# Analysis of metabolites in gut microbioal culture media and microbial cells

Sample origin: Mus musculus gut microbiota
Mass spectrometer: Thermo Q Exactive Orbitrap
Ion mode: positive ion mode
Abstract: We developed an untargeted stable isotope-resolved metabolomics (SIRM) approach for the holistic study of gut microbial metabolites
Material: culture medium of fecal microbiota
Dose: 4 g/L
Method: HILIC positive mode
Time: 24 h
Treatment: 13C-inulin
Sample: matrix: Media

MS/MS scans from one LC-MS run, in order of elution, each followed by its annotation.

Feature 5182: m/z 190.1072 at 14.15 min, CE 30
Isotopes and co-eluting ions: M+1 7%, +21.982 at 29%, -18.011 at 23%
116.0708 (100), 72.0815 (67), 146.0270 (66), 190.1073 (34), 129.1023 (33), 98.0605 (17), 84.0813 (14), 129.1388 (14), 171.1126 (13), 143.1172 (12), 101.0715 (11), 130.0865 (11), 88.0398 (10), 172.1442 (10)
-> Composition C8H16NO4+; not identified further.
Assigned peaks: 72.0815 C4H10N+; 84.0813 C5H10N+; 88.0398 C3H6NO2+; 98.0605 C5H8NO+ (loss of C3H8O3); 116.0708 C5H10NO2+ (loss of C3H6O2); 130.0865 C6H12NO2+ (loss of C2H4O2); 190.1073 C8H16NO4+ (precursor)

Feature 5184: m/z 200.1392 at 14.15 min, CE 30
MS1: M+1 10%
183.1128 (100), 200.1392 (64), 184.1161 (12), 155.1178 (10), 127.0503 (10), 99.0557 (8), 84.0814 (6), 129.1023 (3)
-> Composition C9H18N3O2+; not identified further.
Ranked candidates for C9H17N3O2 [M+H]+: 3-(4-aminobutyl)-6-methylpiperazine-2,5-dione, CC1NC(=O)C(CCCCN)NC1=O: 42%; not listed: 58%
Assigned peaks: 84.0814 C5H10N+; 99.0557 C4H7N2O+; 127.0503 C5H7N2O2+ (loss of C4H11N); 155.1178 C8H15N2O+ (loss of CH3NO); 183.1128 C9H15N2O2+ (loss of NH3); 200.1392 C9H18N3O2+ (precursor)

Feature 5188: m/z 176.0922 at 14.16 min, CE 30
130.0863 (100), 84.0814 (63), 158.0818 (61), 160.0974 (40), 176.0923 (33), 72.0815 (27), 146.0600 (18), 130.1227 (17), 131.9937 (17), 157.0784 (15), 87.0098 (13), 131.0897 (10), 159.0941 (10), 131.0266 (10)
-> Composition C7H14NO4+; not identified further.
Assigned peaks: 72.0815 C4H10N+; 84.0814 C5H10N+ (loss of C2H4O4); 130.0863 C6H12NO2+ (loss of CH2O2); 158.0818 C7H12NO3+ (loss of H2O); 176.0923 C7H14NO4+ (precursor)

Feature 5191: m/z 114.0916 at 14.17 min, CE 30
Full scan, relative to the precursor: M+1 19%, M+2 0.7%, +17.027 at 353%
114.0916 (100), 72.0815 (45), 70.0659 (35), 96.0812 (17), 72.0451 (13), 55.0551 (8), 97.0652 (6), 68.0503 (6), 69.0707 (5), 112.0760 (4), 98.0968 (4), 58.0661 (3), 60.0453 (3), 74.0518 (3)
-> Composition C6H12NO+; not identified further.
Assigned peaks: 55.0551 C4H7+ (loss of C2H5NO); 58.0661 C3H8N+ (loss of C3H4O); 60.0453 C2H6NO+ (loss of C4H6); 68.0503 C4H6N+ (loss of C2H6O); 69.0707 C5H9+ (loss of CH3NO); 70.0659 C4H8N+ (loss of C2H4O); 72.0451 C3H6NO+ (loss of C3H6); 72.0815 C4H10N+ (loss of C2H2O); 96.0812 C6H10N+ (loss of H2O); 97.0652 C6H9O+ (loss of NH3); 114.0916 C6H12NO+ (precursor)

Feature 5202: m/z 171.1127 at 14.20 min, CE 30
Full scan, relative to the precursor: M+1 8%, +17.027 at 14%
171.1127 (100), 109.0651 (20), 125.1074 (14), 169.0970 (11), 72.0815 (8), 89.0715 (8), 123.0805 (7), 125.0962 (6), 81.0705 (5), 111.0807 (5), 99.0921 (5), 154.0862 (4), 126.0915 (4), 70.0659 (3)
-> C8H15N2O2+; most likely C8H14N2O2 as [M+H]+. No structure assigned.
Ranked candidates for C8H14N2O2 [M+H]+: 2-methyl-5-propan-2-yl-2,5-dihydropyrazine-3,6-diol, CC1N=C(O)C(C(C)C)N=C1O: 16%; 1,5-diazecane-2,6-dione, O=C1CCCCNC(=O)CCN1: 3%; not listed: 81%
Assigned peaks: 70.0659 C4H8N+; 72.0815 C4H10N+ (loss of C4H5NO2); 81.0705 C6H9+ (loss of C2H6N2O2); 89.0715 C3H9N2O+ (loss of C5H6O); 99.0921 C5H11N2+ (loss of C3H4O2); 109.0651 C7H9O+ (loss of CH6N2O); 111.0807 C7H11O+ (loss of CH4N2O); 125.1074 C7H13N2+ (loss of CH2O2); 126.0915 C7H12NO+ (loss of CH3NO); 154.0862 C8H12NO2+ (loss of NH3); 171.1127 C8H15N2O2+ (precursor)

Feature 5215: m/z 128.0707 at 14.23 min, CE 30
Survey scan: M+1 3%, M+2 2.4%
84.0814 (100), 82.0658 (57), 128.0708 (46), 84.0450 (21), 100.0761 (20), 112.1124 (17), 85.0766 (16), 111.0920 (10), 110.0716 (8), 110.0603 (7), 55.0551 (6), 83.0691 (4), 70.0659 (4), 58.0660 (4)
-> Composition C6H10NO2+; not identified further.
Assigned peaks: 55.0551 C4H7+ (loss of C2H3NO2); 70.0659 C4H8N+ (loss of C2H2O2); 82.0658 C5H8N+ (loss of CH2O2); 84.0450 C4H6NO+ (loss of C2H4O); 84.0814 C5H10N+ (loss of CO2); 100.0761 C5H10NO+ (loss of CO); 110.0603 C6H8NO+ (loss of H2O); 128.0708 C6H10NO2+ (precursor)

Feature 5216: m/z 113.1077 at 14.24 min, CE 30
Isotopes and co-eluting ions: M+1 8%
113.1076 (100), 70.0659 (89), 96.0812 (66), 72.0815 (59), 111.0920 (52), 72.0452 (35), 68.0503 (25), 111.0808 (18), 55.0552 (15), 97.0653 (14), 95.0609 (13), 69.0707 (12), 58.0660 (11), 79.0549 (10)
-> Composition C6H13N2+; not identified further.
Assigned peaks: 55.0552 C4H7+ (loss of C2H6N2); 58.0660 C3H8N+ (loss of C3H5N); 68.0503 C4H6N+ (loss of C2H7N); 69.0707 C5H9+ (loss of CH4N2); 70.0659 C4H8N+ (loss of C2H5N); 72.0815 C4H10N+ (loss of C2H3N); 96.0812 C6H10N+ (loss of NH3); 113.1076 C6H13N2+ (precursor)

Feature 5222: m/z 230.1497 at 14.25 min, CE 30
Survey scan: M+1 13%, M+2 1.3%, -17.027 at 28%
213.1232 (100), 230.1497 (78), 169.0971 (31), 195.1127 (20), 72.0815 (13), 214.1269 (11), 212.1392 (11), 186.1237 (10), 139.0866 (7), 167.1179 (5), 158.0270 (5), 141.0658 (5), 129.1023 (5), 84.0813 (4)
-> C10H20N3O3+; most likely C10H19N3O3 as [M+H]+. No structure assigned.
Ranked candidates for C10H19N3O3 [M+H]+: CC(O)C1NC(=O)C(CCCCN)NC1=O (in silico): 15%; not listed: 85%
Assigned peaks: 72.0815 C4H10N+; 84.0813 C5H10N+; 129.1023 C6H13N2O+; 139.0866 C7H11N2O+ (loss of C3H9NO2); 141.0658 C6H9N2O2+ (loss of C4H11NO); 167.1179 C9H15N2O+ (loss of CH5NO2); 169.0971 C8H13N2O2+ (loss of C2H7NO); 186.1237 C8H16N3O2+ (loss of C2H4O); 195.1127 C10H15N2O2+ (loss of H2O + NH3); 212.1392 C10H18N3O2+ (loss of H2O); 213.1232 C10H17N2O3+ (loss of NH3); 230.1497 C10H20N3O3+ (precursor)

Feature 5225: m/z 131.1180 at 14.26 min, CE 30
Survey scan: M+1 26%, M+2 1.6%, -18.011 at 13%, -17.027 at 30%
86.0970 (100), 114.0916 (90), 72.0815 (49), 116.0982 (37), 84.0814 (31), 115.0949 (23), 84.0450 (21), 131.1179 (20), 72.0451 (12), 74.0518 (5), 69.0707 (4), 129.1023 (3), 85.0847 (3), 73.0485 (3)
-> Tentative: N-acetylputrescine (C6H14N2O, [M+H]+), CC(=O)NCCCCN, or a close isomer.
Assigned peaks: 72.0451 C3H6NO+ (loss of C3H9N); 72.0815 C4H10N+ (loss of C2H5NO); 84.0814 C5H10N+ (loss of CH5NO); 86.0970 C5H12N+ (loss of CH3NO); 114.0916 C6H12NO+ (loss of NH3); 131.1179 C6H15N2O+ (precursor)

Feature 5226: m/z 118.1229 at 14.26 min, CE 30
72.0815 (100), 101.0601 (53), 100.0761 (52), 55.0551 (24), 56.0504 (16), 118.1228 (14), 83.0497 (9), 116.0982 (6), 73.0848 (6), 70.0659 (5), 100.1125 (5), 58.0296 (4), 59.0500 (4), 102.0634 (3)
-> C6H16NO+; most likely C6H15NO as [M+H]+. No structure assigned.
Ranked candidates for C6H15NO [M+H]+: N,N-Diethylethanolamine, CCN(CC)CCO: 30%; not listed: 70%
Assigned peaks: 55.0551 C4H7+ (loss of C2H9NO); 56.0504 C3H6N+ (loss of C3H10O); 59.0500 C3H7O+ (loss of C3H9N); 70.0659 C4H8N+ (loss of C2H8O); 72.0815 C4H10N+ (loss of C2H6O); 100.1125 C6H14N+ (loss of H2O); 118.1228 C6H16NO+ (precursor)

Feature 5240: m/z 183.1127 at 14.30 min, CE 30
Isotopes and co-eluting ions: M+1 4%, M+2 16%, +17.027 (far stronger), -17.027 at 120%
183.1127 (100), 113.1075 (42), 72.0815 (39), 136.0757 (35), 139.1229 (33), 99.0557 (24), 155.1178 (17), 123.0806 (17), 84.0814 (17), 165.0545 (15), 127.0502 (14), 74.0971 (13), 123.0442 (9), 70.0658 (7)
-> Composition C9H15N2O2+; not identified further.
Assigned peaks: 70.0658 C4H8N+; 72.0815 C4H10N+; 74.0971 C4H12N+; 84.0814 C5H10N+ (loss of C4H5NO2); 99.0557 C4H7N2O+ (loss of C5H8O); 113.1075 C6H13N2+ (loss of C3H2O2); 123.0442 C7H7O2+ (loss of C2H8N2); 123.0806 C8H11O+ (loss of CH4N2O); 127.0502 C5H7N2O2+ (loss of C4H8); 136.0757 C8H10NO+ (loss of CH5NO); 139.1229 C8H15N2+ (loss of CO2); 155.1178 C8H15N2O+ (loss of CO); 183.1127 C9H15N2O2+ (precursor)

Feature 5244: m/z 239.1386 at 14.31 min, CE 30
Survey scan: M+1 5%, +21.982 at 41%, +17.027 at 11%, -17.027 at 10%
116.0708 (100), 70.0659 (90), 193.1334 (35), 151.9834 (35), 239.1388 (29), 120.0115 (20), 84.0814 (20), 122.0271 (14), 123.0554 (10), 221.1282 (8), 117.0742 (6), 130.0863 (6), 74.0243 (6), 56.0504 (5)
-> Composition C12H19N2O3+; not identified further.
Assigned peaks: 56.0504 C3H6N+; 70.0659 C4H8N+; 74.0243 C2H4NO2+; 84.0814 C5H10N+; 116.0708 C5H10NO2+; 123.0554 C6H7N2O+; 130.0863 C6H12NO2+; 193.1334 C11H17N2O+ (loss of CH2O2); 221.1282 C12H17N2O2+ (loss of H2O); 239.1388 C12H19N2O3+ (precursor)

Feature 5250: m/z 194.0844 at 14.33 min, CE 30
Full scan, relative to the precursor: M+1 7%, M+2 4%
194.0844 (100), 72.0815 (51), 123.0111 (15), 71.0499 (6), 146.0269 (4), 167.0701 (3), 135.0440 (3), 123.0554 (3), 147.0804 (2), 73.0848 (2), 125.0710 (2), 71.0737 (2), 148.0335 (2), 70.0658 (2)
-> Composition C7H16NO3S+; not identified further. Class: Organic sulfonic acids and derivatives.
Ranked candidates: C=C[N+](C)(C)CCCS(=O)(=O)O as [M]+ (in silico): 15%; 3-[2-hydroxypropyl(methyl)amino]propane-1-sulfonic acid, CC(O)CN(C)CCCS(=O)(=O)O as [M+H-H2O]+: 8%; C[N+](C)(CCO)CCCS(=O)(=O)[O-] as [M+H-H2O]+: 6%; not listed: 71%
Assigned peaks: 71.0499 C4H7O+; 72.0815 C4H10N+; 123.0111 C3H7O3S+ (loss of C4H9N); 146.0269 C5H8NO2S+ (loss of C2H8O); 194.0844 C7H16NO3S+ (precursor)

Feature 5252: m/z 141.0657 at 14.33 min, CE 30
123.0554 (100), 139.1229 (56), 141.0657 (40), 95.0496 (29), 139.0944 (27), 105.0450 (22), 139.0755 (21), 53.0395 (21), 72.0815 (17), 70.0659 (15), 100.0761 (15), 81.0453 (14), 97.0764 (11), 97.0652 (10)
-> C6H9N2O2+; most likely C6H8N2O2 as [M+H]+. No structure assigned.
Ranked candidates for C6H8N2O2 [M+H]+: imidazole propionate, O=C(O)CCc1c[nH]cn1: 19%; not listed: 81%
Assigned peaks: 53.0395 C4H5+ (loss of C2H4N2O2); 70.0659 C4H8N+ (loss of C2HNO2); 81.0453 C4H5N2+ (loss of C2H4O2); 97.0764 C5H9N2+ (loss of CO2); 105.0450 C6H5N2+ (loss of 2 H2O); 123.0554 C6H7N2O+ (loss of H2O); 141.0657 C6H9N2O2+ (precursor)

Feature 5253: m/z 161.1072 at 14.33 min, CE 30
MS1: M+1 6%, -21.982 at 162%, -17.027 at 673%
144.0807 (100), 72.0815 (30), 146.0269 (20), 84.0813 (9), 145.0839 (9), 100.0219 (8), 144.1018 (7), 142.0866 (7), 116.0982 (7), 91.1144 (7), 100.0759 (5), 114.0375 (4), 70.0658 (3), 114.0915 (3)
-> C10H13N2+; most likely C10H12N2 as [M+H]+. No structure assigned.
Ranked candidates for C10H12N2 [M+H]+: Tryptamine, NCCc1c[nH]c2ccccc12: 44%; not listed: 56%
Assigned peaks: 72.0815 C4H10N+ (loss of C6H3N); 84.0813 C5H10N+ (loss of C5H3N); 144.0807 C10H10N+ (loss of NH3)

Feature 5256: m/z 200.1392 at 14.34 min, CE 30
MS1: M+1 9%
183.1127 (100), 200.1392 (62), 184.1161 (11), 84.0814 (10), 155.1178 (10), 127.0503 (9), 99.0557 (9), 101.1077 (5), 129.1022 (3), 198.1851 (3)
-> Composition C9H18N3O2+; not identified further.
Assigned peaks: 84.0814 C5H10N+; 99.0557 C4H7N2O+; 101.1077 C5H13N2+ (loss of C4H5NO2); 127.0503 C5H7N2O2+ (loss of C4H11N); 155.1178 C8H15N2O+ (loss of CH3NO); 183.1127 C9H15N2O2+ (loss of NH3); 200.1392 C9H18N3O2+ (precursor)

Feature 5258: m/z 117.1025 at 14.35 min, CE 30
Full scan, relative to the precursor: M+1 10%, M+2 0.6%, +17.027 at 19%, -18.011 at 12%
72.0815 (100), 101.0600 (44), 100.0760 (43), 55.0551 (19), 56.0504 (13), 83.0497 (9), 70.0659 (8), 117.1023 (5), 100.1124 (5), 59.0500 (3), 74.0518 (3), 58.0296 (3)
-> Composition C5H13N2O+; not identified further.
Ranked candidates for C5H12N2O [M+H]+: N-(4-aminobutyl)formamide, NCCCCNC=O (in silico): 13%; not listed: 87%
Assigned peaks: 55.0551 C4H7+ (loss of CH6N2O); 56.0504 C3H6N+ (loss of C2H7NO); 70.0659 C4H8N+ (loss of CH5NO); 72.0815 C4H10N+ (loss of CH3NO); 100.0760 C5H10NO+ (loss of NH3); 117.1023 C5H13N2O+ (precursor)

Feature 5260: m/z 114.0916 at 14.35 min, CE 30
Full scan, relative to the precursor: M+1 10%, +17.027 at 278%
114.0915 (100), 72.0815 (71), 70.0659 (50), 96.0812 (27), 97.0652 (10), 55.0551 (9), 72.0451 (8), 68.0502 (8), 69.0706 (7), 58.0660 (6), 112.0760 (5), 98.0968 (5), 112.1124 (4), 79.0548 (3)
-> Composition C6H12NO+; not identified further.
Assigned peaks: 55.0551 C4H7+ (loss of C2H5NO); 58.0660 C3H8N+ (loss of C3H4O); 68.0502 C4H6N+ (loss of C2H6O); 69.0706 C5H9+ (loss of CH3NO); 70.0659 C4H8N+ (loss of C2H4O); 72.0451 C3H6NO+ (loss of C3H6); 72.0815 C4H10N+ (loss of C2H2O); 79.0548 C6H7+ (loss of H2O + NH3); 96.0812 C6H10N+ (loss of H2O); 97.0652 C6H9O+ (loss of NH3); 114.0915 C6H12NO+ (precursor)

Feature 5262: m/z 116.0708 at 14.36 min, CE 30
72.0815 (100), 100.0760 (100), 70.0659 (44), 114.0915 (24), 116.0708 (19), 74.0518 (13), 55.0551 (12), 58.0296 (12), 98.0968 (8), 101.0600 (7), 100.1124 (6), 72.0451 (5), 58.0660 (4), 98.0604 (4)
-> C5H10NO2+; most likely C5H9NO2 as [M+H]+. No structure assigned.
Assigned peaks: 55.0551 C4H7+ (loss of CH3NO2); 58.0296 C2H4NO+ (loss of C3H6O); 58.0660 C3H8N+ (loss of C2H2O2); 70.0659 C4H8N+ (loss of CH2O2); 72.0451 C3H6NO+ (loss of C2H4O); 72.0815 C4H10N+ (loss of CO2); 116.0708 C5H10NO2+ (precursor)

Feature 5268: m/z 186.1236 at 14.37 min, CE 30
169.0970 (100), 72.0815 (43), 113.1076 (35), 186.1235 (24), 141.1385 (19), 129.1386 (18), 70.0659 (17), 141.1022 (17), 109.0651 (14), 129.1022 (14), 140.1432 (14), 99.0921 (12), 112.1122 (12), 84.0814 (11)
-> Composition C8H16N3O2+; not identified further.
Assigned peaks: 70.0659 C4H8N+; 72.0815 C4H10N+; 84.0814 C5H10N+; 99.0921 C5H11N2+ (loss of C3H5NO2); 109.0651 C7H9O+ (loss of CH7N3O); 112.1122 C7H14N+ (loss of CH2N2O2); 113.1076 C6H13N2+ (loss of C2H3NO2); 129.1022 C6H13N2O+ (loss of C2H3NO); 141.1022 C7H13N2O+ (loss of CH3NO); 169.0970 C8H13N2O2+ (loss of NH3); 186.1235 C8H16N3O2+ (precursor)
